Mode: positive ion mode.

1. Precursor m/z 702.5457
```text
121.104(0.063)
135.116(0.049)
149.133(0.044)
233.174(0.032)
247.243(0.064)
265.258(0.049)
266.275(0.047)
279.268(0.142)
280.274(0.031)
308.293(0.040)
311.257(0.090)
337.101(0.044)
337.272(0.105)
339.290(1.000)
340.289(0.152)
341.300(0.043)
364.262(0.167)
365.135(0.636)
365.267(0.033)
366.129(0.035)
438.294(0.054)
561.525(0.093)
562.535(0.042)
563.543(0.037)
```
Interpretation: C39H77NO7P+; most likely C39H76NO7P as [M+H]+. No structure assigned. Likely class: Glycerophospholipids. RT = 10.0 min.
Annotated peaks: 135.116 C10H15+; 149.133 C11H17+; 247.243 C18H31+; 279.268 C19H35O+; 311.257 C19H35O3+; 337.272 C21H37O3+; 339.290 C21H39O3+; 438.294 C21H45NO6P+; 561.525 C37H69O3+ (C2H8NO4P lost); 562.535 C33H73NO3P+ (C6H4O4 lost)

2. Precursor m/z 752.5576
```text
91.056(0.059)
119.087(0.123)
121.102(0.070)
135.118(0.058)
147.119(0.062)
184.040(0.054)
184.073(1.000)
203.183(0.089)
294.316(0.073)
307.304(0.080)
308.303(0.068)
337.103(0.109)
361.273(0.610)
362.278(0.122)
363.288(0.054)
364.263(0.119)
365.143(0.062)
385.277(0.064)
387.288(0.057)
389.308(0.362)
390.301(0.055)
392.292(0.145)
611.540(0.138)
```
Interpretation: Composition C43H79NO7P+; not identified further. Likely class: Glycerophospholipids. RT = 9.0 min.
Annotated peaks: 91.056 C7H7+; 119.087 C9H11+; 121.102 C9H13+; 135.118 C10H15+; 147.119 C11H15+; 184.040 C11H6NO2+; 184.073 C5H15NO4P+; 294.316 C20H40N+; 361.273 C23H37O3+; 363.288 C23H39O3+; 385.277 C25H37O3+; 387.288 C25H39O3+; 390.301 C24H40NO3+; 611.540 C41H71O3+ (C2H8NO4P lost)

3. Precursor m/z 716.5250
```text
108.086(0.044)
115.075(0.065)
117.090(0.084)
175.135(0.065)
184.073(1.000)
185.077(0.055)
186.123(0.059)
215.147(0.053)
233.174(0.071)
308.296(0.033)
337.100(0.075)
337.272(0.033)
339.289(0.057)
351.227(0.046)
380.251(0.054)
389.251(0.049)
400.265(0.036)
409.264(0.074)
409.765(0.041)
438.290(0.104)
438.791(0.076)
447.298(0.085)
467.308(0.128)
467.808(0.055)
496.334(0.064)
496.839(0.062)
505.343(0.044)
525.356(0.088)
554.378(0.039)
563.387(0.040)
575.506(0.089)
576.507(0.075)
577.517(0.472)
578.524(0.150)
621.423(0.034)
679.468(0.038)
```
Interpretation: Composition C39H75NO8P+; not identified further. Likely class: Glycerophospholipids. RT = 9.1 min.
Annotated peaks: 115.075 C6H11O2+; 117.090 C6H13O2+; 175.135 C9H19O3+; 184.073 C5H15NO4P+; 233.174 C12H25O4+; 339.289 C21H39O3+; 525.356 C26H54O8P+ (C13H21N lost); 575.506 C37H67O4+ (C2H8NO4P lost); 576.507 C33H71NO4P+ (C6H4O4 lost)

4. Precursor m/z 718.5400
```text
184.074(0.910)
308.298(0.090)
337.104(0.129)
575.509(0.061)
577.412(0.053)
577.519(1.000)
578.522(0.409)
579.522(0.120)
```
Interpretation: Composition C39H77NO8P+; not identified further. RT = 8.6 min.
Annotated peaks: 184.074 C5H15NO4P+; 308.298 C20H38NO+; 575.509 C37H67O4+ (C2H10NO4P lost); 577.519 C37H69O4+ (C2H8NO4P lost)

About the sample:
Species: Homo sapiens
Instrument: maXis
Preparation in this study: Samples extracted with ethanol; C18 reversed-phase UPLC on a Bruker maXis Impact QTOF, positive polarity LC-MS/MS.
Material: oral cavity swab
Method: C18 RP-UPLC maXis Impact positive mode
Clinical group: healthy late preterm infant
